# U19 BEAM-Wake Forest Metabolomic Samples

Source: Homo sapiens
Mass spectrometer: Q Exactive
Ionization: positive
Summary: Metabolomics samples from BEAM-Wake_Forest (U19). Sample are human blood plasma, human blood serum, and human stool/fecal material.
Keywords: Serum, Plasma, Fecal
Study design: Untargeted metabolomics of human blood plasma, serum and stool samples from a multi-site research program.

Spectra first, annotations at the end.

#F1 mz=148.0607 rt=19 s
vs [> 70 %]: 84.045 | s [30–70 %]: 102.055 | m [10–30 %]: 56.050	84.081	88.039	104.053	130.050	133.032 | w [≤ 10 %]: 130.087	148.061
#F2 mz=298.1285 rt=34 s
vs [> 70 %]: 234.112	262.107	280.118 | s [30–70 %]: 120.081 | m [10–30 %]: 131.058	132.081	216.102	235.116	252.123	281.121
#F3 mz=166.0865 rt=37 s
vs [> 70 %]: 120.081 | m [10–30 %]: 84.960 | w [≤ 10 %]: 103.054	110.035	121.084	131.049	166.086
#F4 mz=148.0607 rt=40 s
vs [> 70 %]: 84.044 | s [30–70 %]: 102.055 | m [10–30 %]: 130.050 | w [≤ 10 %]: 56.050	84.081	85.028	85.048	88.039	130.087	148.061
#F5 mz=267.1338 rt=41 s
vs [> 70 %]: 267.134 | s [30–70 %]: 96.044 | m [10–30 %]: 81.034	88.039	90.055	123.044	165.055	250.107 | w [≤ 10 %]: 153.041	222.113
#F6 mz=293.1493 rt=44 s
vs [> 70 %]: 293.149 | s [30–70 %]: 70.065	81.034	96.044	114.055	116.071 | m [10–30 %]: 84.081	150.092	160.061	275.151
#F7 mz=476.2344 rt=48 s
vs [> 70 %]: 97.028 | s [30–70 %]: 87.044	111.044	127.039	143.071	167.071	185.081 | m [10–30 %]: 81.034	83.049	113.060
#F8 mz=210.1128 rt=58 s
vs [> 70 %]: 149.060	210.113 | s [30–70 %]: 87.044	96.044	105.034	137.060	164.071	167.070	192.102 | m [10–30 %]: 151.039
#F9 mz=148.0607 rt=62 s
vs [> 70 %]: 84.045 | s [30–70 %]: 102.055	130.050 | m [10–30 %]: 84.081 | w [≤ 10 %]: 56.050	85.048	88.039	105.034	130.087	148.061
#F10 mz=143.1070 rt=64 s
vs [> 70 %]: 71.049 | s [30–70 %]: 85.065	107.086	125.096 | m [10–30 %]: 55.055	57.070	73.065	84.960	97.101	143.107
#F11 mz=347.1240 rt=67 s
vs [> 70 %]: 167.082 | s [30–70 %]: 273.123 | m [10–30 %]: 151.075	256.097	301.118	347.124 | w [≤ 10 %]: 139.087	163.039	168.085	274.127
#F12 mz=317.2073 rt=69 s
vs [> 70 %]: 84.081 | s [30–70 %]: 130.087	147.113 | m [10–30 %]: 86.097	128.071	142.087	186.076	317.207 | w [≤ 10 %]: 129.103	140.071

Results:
F1 (148.0607): Ion formula C5H10NO4+; adduct and structure open. Likely class: Carboxylic acids and derivatives. May be an in-source fragment.
Fragment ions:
- 148.061 C5H10NO4+ precursor
- 130.050 C5H8NO3+ loss of H2O
- 102.055 C4H8NO2+ loss of CH2O2
- 88.039 C3H6NO2+ loss of C2H4O2
- 84.045 C4H6NO+ loss of CH2O2 + H2O
- 56.050 C3H6N+ loss of C2H4O4
F2 (298.1285): Level 3: related to the [M+H]+ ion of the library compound, O=CC(NC(Cc1ccccc1)C(=O)O)C(O)C(O)C(O)CO, with -CH2O (-30.0106 Da). That gives C14H19NO6 ([M+H]+). Treat the relationship as a lead only.
Fragment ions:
- 280.118 C14H18NO5+ loss of H2O
- 262.107 C14H16NO4+ loss of 2 H2O
- 252.123 C13H18NO4+ loss of CH2O2
- 234.112 C13H16NO3+ loss of CH2O2 + H2O
- 216.102 C13H14NO2+ loss of CH6O4
- 132.081 C9H10N+
- 120.081 C8H10N+
F3 (166.0865): Ion formula C9H12NO2+; adduct and structure open.
Fragment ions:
- 166.086 C9H12NO2+ precursor
- 120.081 C8H10N+ loss of CH2O2
F4 (148.0607): [M+H]+, C5H9NO4, NC(CCC(=O)O)C(=O)O, glutamic acid [level 2].
Fragment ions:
- 148.061 C5H10NO4+ precursor
- 130.050 C5H8NO3+ loss of H2O
- 102.055 C4H8NO2+ loss of CH2O2
- 85.028 C4H5O2+ loss of CH5NO2
- 84.044 C4H6NO+ loss of CH2O2 + H2O
- 56.050 C3H6N+ loss of C2H4O4
F5 (267.1338): Likely formula C13H18N2O4 ([M+H]+, ion C13H19N2O4+).
Fragment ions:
- 267.134 C13H19N2O4+ precursor
- 250.107 C13H16NO4+ loss of NH3
- 222.113 C12H16NO3+ loss of CH3NO
- 165.055 C9H9O3+
- 123.044 C7H7O2+
- 96.044 C5H6NO+
- 90.055 C3H8NO2+
- 88.039 C3H6NO2+
- 81.034 C5H5O+
F6 (293.1493): Tentative composition C15H21N2O4+. Another ion of the same compound would help confirm this.
Fragment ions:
- 293.149 C15H21N2O4+ precursor
- 160.061 C6H10NO4+
- 150.092 C9H12NO+
- 116.071 C5H10NO2+
- 114.055 C5H8NO2+
- 96.044 C5H6NO+
- 84.081 C5H10N+
- 81.034 C5H5O+
- 70.065 C4H8N+
F7 (476.2344): Likely formula C18H34O13 ([M+NH4]+, ion C18H38NO13+).
Fragment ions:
- 185.081 C9H13O4+
- 167.071 C9H11O3+
- 143.071 C7H11O3+
- 127.039 C6H7O3+
- 113.060 C6H9O2+
- 111.044 C6H7O2+
- 97.028 C5H5O2+
- 87.044 C4H7O2+
- 83.049 C5H7O+
- 81.034 C5H5O+
F8 (210.1128): Likely formula C11H15NO3 ([M+H]+, ion C11H16NO3+).
Fragment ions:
- 210.113 C11H16NO3+ precursor
- 192.102 C11H14NO2+ loss of H2O
- 167.070 C9H11O3+ loss of C2H5N
- 164.071 C9H10NO2+ loss of C2H6O
- 151.039 C8H7O3+ loss of C3H9N
- 149.060 C9H9O2+ loss of C2H7NO
- 137.060 C8H9O2+ loss of C3H7NO
- 105.034 C7H5O+
- 96.044 C5H6NO+
- 87.044 C4H7O2+
F9 (148.0607): Neutral formula C5H9NO4 ([M+H]+); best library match glutamic acid, SMILES NC(CCC(=O)O)C(=O)O. (Organic acids and derivatives / Carboxylic acids and derivatives).
Fragment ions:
- 148.061 C5H10NO4+ precursor
- 130.050 C5H8NO3+ loss of H2O
- 102.055 C4H8NO2+ loss of CH2O2
- 84.045 C4H6NO+ loss of CH2O2 + H2O
- 56.050 C3H6N+ loss of C2H4O4
F10 (143.1070): Ion formula C8H15O2+; adduct and structure open. May be an in-source fragment.
Fragment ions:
- 143.107 C8H15O2+ precursor
- 125.096 C8H13O+ loss of H2O
- 107.086 C8H11+ loss of 2 H2O
- 97.101 C7H13+ loss of CH2O2
- 85.065 C5H9O+ loss of C3H6O
- 73.065 C4H9O+ loss of C4H6O
- 71.049 C4H7O+ loss of C4H8O
- 57.070 C4H9+ loss of C4H6O2
- 55.055 C4H7+ loss of C4H8O2
F11 (347.1240): Likely formula C17H18N2O6 ([M+H]+, ion C17H19N2O6+).
Fragment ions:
- 347.124 C17H19N2O6+ precursor
- 301.118 C16H17N2O4+ loss of CH2O2
- 273.123 C15H17N2O3+ loss of C2H2O3
- 256.097 C15H14NO3+ loss of C2H5NO3
- 167.082 C8H11N2O2+
- 163.039 C9H7O3+
- 151.075 C9H11O2+
- 139.087 C7H11N2O+
F12 (317.2073): Likely formula C15H28N2O5 ([M+H]+, ion C15H29N2O5+).
Fragment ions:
- 317.207 C15H29N2O5+ precursor
- 186.076 C8H12NO4+
- 147.113 C6H15N2O2+
- 142.087 C7H12NO2+
- 140.071 C7H10NO2+
- 130.087 C6H12NO2+
- 129.103 C6H13N2O+
- 128.071 C6H10NO2+
- 86.097 C5H12N+
- 84.081 C5H10N+
Ranked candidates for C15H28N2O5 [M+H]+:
- 9-[[(5S)-5-amino-5-carboxypentyl]amino]-9-oxononanoic acid, NC(CCCCNC(=O)CCCCCCCC(=O)O)C(=O)O 13%
- 9-[[(1S)-5-amino-1-carboxypentyl]amino]-9-oxononanoic acid, NCCCCC(NC(=O)CCCCCCCC(=O)O)C(=O)O (in silico) 4%
- none of these 83%
